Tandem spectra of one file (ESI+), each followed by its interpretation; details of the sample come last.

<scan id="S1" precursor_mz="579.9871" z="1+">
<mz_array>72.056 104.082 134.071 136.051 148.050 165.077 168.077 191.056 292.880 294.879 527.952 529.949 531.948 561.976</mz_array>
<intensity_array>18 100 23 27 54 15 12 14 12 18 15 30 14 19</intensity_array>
<ion>"" "" "C7H8N3+" "C6H6N3O+" "C7H6N3O+" "" "" "C8H7N4O2+" "" "" "" "" "" "C19H10BrFN7O8+ (H2O lost)"</ion>
</scan>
Level 4: C19H12BrFN7O9+. tR 342 s.

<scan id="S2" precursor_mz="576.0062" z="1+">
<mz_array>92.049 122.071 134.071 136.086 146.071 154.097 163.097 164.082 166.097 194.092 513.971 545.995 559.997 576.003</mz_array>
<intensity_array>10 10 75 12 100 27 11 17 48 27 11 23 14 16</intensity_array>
<ion>"C6H6N+" "C6H8N3+" "C7H8N3+" "" "C8H8N3+" "" "" "" "" "" "C19H7BrF2N7O4+ (C2H6O2 lost)" "C20H11BrF2N7O5+ (CH2O lost)" "" "precursor"</ion>
</scan>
Level 4: C21H12BrF2N7O6 | [M+H]+. tR 366 s.

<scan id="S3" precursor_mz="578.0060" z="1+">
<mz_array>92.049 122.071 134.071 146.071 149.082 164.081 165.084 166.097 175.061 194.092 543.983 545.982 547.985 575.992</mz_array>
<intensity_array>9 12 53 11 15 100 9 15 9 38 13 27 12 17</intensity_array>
<ion>"C6H6N+" "C6H8N3+" "C7H8N3+" "C8H8N3+" "" "C8H10N3O+" "" "" "" "" "C19H11BrN7O8+ (CH3F lost)" "C19H10BrFN7O7+ (CH4O lost)" "" ""</ion>
</scan>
Formula C20H13BrFN7O8 ([M+H]+), rings plus double bonds: 17. No structure assigned. tR 376 s.

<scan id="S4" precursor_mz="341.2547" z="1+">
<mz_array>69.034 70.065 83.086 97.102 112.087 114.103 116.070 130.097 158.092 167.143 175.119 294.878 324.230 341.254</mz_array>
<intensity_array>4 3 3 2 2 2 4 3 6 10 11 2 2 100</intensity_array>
<ion>"" "" "C6H11+" "C7H13+" "C5H10N3+" "C5H12N3+" "C5H10NO2+" "C5H12N3O+" "C6H12N3O2+ (C11H21NO lost)" "C11H19O+ (C6H14N4O2 lost)" "C6H15N4O2+ (C11H18O lost)" "" "" "precursor"</ion>
</scan>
[M+H]+ of C17H32N4O3. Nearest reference: FA 11:1 amide of arginine; the fit is partial. Belongs to N-acyl amide. tR 411 s.

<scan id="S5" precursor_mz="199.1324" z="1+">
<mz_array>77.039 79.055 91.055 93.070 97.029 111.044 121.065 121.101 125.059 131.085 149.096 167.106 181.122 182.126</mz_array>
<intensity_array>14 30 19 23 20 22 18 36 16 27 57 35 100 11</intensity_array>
<ion>"C6H5+ (C5H14O3 lost)" "C6H7+ (C5H12O3 lost)" "C7H7+ (C4H12O3 lost)" "C7H9+ (C4H10O3 lost)" "C5H5O2+ (C6H14O lost)" "C6H7O2+ (C5H12O lost)" "C8H9O+ (C3H10O2 lost)" "C9H13+ (C2H6O3 lost)" "C7H9O2+ (C4H10O lost)" "C10H11+ (CH8O3 lost)" "C10H13O+ (CH6O2 lost)" "C10H15O2+ (CH4O lost)" "C11H17O2+ (H2O lost)" ""</ion>
</scan>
The ion is C11H19O3+. tR 508 s.

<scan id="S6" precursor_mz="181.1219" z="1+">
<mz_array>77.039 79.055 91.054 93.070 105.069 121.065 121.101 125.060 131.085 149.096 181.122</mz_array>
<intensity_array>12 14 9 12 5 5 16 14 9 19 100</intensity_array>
<ion>"C6H5+ (C5H12O2 lost)" "C6H7+ (C5H10O2 lost)" "C7H7+ (C4H10O2 lost)" "C7H9+ (C4H8O2 lost)" "C8H9+ (C3H8O2 lost)" "C8H9O+ (C3H8O lost)" "C9H13+ (C2H4O2 lost)" "C7H9O2+ (C4H8 lost)" "C10H11+ (CH6O2 lost)" "C10H13O+ (CH4O lost)" "precursor"</ion>
</scan>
The ion is C11H17O2+. tR 509 s.

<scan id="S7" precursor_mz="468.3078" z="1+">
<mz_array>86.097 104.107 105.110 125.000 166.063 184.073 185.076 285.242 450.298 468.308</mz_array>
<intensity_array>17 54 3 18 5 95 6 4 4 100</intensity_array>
<ion>"C5H12N+" "C5H14NO+" "" "C2H6O4P+" "C5H13NO3P+" "C5H15NO4P+" "" "" "" "precursor"</ion>
</scan>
LPC 14:0, C22H46NO7P, [M+H]+; lysophosphatidylcholine by its class-specific fragments. tR 517 s.

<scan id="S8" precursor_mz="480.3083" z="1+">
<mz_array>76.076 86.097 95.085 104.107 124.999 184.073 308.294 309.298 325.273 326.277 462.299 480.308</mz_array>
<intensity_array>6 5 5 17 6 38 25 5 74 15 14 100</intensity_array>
<ion>"C3H10NO+" "C5H12N+" "C7H11+" "C5H14NO+" "C2H6O4P+" "C5H15NO4P+" "C20H38NO+ (C3H9O6P lost)" "" "C20H37O3+ (C3H10NO4P lost)" "" "C23H45NO6P+ (H2O lost)" "precursor"</ion>
</scan>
lysophosphatidylcholine; LPC 15:1; C23H46NO7P; [M+H]+. tR 565 s.

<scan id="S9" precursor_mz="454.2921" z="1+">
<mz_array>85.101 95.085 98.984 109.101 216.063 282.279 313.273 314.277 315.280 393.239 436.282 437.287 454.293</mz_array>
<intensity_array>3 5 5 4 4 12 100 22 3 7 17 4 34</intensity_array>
<ion>"" "C7H11+" "H4O4P+" "C8H13+" "" "C18H36NO+ (C3H9O6P lost)" "C19H37O3+ (C2H8NO4P lost)" "" "" "C19H38O6P+ (C2H7NO lost)" "C21H43NO6P+ (H2O lost)" "" "precursor"</ion>
</scan>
LPE 16:0, C21H44NO7P, [M+H]+; lysophosphatidylethanolamine by its class-specific fragments. tR 568 s.

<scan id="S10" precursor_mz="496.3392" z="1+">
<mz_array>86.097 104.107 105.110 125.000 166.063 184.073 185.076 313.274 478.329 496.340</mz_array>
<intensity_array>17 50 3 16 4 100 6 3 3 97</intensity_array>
<ion>"C5H12N+" "C5H14NO+" "" "C2H6O4P+" "C5H13NO3P+" "C5H15NO4P+" "" "" "" "precursor"</ion>
</scan>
lysophosphatidylcholine; LPC 16:0; C24H50NO7P; [M+H]+. Branching and the place of the chain on the backbone are not determined. tR 573 s.

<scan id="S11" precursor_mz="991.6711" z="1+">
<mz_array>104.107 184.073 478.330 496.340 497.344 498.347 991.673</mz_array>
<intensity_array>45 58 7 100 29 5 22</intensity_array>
<ion>"C5H14NO+" "C5H15NO4P+" "" "C24H51NO7P+" "" "" "precursor"</ion>
</scan>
The ion is C48H101N2O14P2+. Likely class: Glycerophospholipids. tR 574 s.

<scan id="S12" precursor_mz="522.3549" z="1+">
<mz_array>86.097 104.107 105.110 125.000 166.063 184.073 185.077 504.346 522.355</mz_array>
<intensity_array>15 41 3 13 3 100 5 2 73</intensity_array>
<ion>"C5H12N+" "C5H14NO+" "" "C2H6O4P+" "" "C5H15NO4P+" "" "" "precursor"</ion>
</scan>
Fragments are those of a lysophosphatidylcholine. Mass fits LPC 18:1, C26H52NO7P, as [M+H]+. tR 627 s.

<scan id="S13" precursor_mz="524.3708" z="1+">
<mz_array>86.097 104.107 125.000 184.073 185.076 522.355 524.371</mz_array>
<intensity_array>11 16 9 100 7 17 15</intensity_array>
<ion>"C5H12N+" "C5H14NO+" "C2H6O4P+" "C5H15NO4P+" "" "" "precursor"</ion>
</scan>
Fragments are those of a lysophosphatidylcholine. Mass fits LPC 18:0, C26H54NO7P, as [M+H]+. tR 638 s.

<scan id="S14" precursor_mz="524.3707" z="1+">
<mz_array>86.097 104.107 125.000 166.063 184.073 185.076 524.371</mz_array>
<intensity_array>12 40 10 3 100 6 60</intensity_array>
<ion>"C5H12N+" "C5H14NO+" "C2H6O4P+" "" "C5H15NO4P+" "" "precursor"</ion>
</scan>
[M+H]+ of LPC 18:0, C26H54NO7P (rule-based lipid annotation). tR 677 s.

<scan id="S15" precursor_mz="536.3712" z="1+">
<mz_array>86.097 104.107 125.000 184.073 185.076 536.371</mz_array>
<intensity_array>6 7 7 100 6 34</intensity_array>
<ion>"C5H12N+" "C5H14NO+" "C2H6O4P+" "C5H15NO4P+" "" "precursor"</ion>
</scan>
LPC 19:1, C27H54NO7P, [M+H]+; lysophosphatidylcholine by its class-specific fragments. tR 679 s.

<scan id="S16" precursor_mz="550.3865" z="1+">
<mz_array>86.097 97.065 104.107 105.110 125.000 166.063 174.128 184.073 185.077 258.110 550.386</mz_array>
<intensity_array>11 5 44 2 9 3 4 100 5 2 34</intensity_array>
<ion>"C5H12N+" "C6H9O+" "C5H14NO+" "" "C2H6O4P+" "" "C12H16N+" "C5H15NO4P+" "" "" "precursor"</ion>
</scan>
LPC 20:1, C28H56NO7P, [M+H]+; lysophosphatidylcholine by its class-specific fragments. tR 736 s.

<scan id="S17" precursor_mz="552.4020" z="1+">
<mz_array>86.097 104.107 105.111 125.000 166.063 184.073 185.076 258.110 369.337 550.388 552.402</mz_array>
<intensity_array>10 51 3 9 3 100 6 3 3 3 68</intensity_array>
<ion>"C5H12N+" "C5H14NO+" "" "C2H6O4P+" "" "C5H15NO4P+" "" "" "" "" "precursor"</ion>
</scan>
Fragments are those of a lysophosphatidylcholine. Mass fits LPC 20:0, C28H58NO7P, as [M+H]+. tR 739 s.

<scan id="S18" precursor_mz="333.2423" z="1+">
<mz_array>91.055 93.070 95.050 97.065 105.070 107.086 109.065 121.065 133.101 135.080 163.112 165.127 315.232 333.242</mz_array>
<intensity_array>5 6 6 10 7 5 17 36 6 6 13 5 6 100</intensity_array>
<ion>"C7H7+" "C7H9+" "C6H7O+" "C6H9O+" "C8H9+" "C8H11+" "C7H9O+" "C8H9O+" "C10H13+" "C9H11O+ (C12H22O2 lost)" "C11H15O+ (C10H18O2 lost)" "C11H17O+ (C10H16O2 lost)" "C21H31O2+ (H2O lost)" "precursor"</ion>
</scan>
C21H33O3+; most likely C21H32O3 as [M+H]+. No structure assigned. tR 808 s.

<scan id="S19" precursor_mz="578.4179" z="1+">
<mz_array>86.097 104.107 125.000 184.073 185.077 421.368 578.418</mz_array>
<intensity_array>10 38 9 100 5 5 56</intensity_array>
<ion>"C5H12N+" "C5H14NO+" "C2H6O4P+" "C5H15NO4P+" "" "C27H49O3+ (C3H12NO4P lost)" "precursor"</ion>
</scan>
Fragments are those of a lysophosphatidylcholine. Mass fits LPC 22:1, C30H60NO7P, as [M+H]+. tR 820 s.

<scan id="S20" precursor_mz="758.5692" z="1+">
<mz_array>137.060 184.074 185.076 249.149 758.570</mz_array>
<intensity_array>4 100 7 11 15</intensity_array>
<ion>"C8H9O2+" "C5H15NO4P+" "" "C15H21O3+" "precursor"</ion>
</scan>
[M+H]+ of PC 34:2, C42H80NO8P. tR 830 s.

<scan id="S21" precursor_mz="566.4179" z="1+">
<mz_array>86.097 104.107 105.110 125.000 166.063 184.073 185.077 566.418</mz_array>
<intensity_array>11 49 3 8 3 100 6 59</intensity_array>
<ion>"C5H12N+" "C5H14NO+" "" "C2H6O4P+" "" "C5H15NO4P+" "" "precursor"</ion>
</scan>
Fragments are those of a lysophosphatidylcholine. Mass fits LPC 21:0, C29H60NO7P, as [M+H]+. tR 834 s.

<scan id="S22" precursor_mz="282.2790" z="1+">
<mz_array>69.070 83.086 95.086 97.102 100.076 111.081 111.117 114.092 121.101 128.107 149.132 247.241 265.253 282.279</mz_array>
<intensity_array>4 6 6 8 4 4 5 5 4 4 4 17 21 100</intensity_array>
<ion>"C5H9+" "C6H11+ (C12H25NO lost)" "C7H11+ (C11H25NO lost)" "C7H13+ (C11H23NO lost)" "C5H10NO+ (C13H26 lost)" "C7H11O+ (C11H25N lost)" "C8H15+ (C10H21NO lost)" "C6H12NO+ (C12H24 lost)" "C9H13+ (C9H23NO lost)" "C7H14NO+ (C11H22 lost)" "C11H17+ (C7H19NO lost)" "C18H31+ (H2O + NH3 lost)" "C18H33O+ (NH3 lost)" "precursor"</ion>
</scan>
The ion is C18H36NO+. Likely class: Fatty Acyls. tR 840 s.

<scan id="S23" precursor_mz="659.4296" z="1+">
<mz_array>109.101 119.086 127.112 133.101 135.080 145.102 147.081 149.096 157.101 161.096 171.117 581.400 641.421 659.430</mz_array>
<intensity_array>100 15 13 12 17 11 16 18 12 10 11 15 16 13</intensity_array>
<ion>"C8H13+" "C9H11+" "C8H15O+" "C10H13+" "C9H11O+" "C11H13+" "C10H11O+" "C10H13O+" "C12H13+" "C11H13O+" "C13H15+" "" "" "precursor"</ion>
</scan>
Level 2: Fucoxanthin | C42H58O6 | [M+H]+ | CC(=O)OC1CC(C)(C)C(=C=CC(C)=CC=CC(C)=CC=CC=C(C)C=CC=C(C)C(=O)CC23OC2(C)CC(O)CC3(C)C)C(C)(O)C1. Class: Lipids and lipid-like molecules / Prenol lipids. tR 865 s.

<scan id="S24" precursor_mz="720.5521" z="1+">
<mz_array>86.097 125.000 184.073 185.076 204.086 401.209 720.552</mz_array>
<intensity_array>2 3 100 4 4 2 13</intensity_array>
<ion>"" "" "C5H15NO4P+" "" "C8H14NO5+" "" "precursor"</ion>
</scan>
Level 3: PC 31:0 | C39H78NO8P | [M+H]+. tR 884 s.

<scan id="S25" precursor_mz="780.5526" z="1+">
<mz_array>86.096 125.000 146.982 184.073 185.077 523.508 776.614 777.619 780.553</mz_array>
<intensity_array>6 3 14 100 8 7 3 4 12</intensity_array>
<ion>"C5H12N+" "" "" "C5H15NO4P+" "" "C34H67O3+" "" "" "precursor"</ion>
</scan>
C44H79NO8P+; most likely C44H78NO8P as [M+H]+. No structure assigned. Likely class: Glycerophospholipids. tR 927 s.

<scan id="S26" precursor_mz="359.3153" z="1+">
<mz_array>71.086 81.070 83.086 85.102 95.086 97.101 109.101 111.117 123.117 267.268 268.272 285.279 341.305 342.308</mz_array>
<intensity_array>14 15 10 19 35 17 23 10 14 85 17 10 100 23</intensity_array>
<ion>"C5H11+" "C6H9+" "C6H11+" "C6H13+" "C7H11+" "C7H13+" "C8H13+" "C8H15+" "C9H15+" "C18H35O+ (C3H8O3 lost)" "" "C18H37O2+ (C3H6O2 lost)" "C21H41O3+ (H2O lost)" ""</ion>
</scan>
Tentative: MG 18:0 (C21H42O4, [M+H]+). Belongs to monoacylglycerol. tR 935 s.

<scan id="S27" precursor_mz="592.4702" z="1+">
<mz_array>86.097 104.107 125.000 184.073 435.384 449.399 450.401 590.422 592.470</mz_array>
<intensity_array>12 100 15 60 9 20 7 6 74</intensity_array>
<ion>"C5H12N+" "C5H14NO+" "C2H6O4P+" "C5H15NO4P+" "" "C29H53O3+ (C3H14NO3P lost)" "" "" "precursor"</ion>
</scan>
[M+H]+ of LPC O-24:1, C32H66NO6P. tR 939 s.

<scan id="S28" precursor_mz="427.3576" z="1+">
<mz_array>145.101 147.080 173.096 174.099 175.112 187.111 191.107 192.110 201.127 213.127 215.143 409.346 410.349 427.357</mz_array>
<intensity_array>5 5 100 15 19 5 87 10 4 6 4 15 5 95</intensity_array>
<ion>"C11H13+" "C10H11O+" "C12H13O+" "" "C12H15O+" "C13H15O+" "C12H15O2+" "" "" "C15H17O+" "C15H19O+" "C29H45O+ (H2O lost)" "" "precursor"</ion>
</scan>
C29H47O2+; most likely C29H46O2 as [M+H]+. No structure assigned. Likely class: Steroids and steroid derivatives. tR 976 s.
Chance of each structure for C29H46O2 [M+H]+: CCC(CCC(C)C1CCC2C3=C(CCC21C)C1(C)CCC(O)CC1=CC3=O)C(C)C, p=0.31 | not listed, p=0.69

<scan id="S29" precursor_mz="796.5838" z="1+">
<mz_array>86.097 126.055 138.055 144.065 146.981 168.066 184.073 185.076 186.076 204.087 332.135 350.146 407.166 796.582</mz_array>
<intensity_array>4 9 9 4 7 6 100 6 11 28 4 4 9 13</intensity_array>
<ion>"" "C6H8NO2+" "C7H8NO2+" "" "" "C8H10NO3+" "C5H15NO4P+" "" "" "C8H14NO5+" "" "" "" "precursor"</ion>
</scan>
Tentative composition C45H83NO8P+. tR 981 s.

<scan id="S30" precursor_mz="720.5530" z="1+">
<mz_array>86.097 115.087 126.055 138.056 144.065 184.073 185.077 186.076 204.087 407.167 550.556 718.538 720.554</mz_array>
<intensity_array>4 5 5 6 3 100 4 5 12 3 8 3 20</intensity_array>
<ion>"" "" "C6H8NO2+" "C7H8NO2+" "" "C5H15NO4P+" "" "" "C8H14NO5+" "" "C36H72NO2+ (C3H7O6P lost)" "" "precursor"</ion>
</scan>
phosphatidylcholine; PC 31:0; C39H78NO8P; [M+H]+. tR 985 s.

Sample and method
Organism: Aplysina (sponge)
Preparation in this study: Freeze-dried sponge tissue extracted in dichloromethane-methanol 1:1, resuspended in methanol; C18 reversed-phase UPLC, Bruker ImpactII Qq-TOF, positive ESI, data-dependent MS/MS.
Material: frozen sponge tissue
Extract: dichloromethane-methanol (1:1)
Setting: Florida Keys
Method: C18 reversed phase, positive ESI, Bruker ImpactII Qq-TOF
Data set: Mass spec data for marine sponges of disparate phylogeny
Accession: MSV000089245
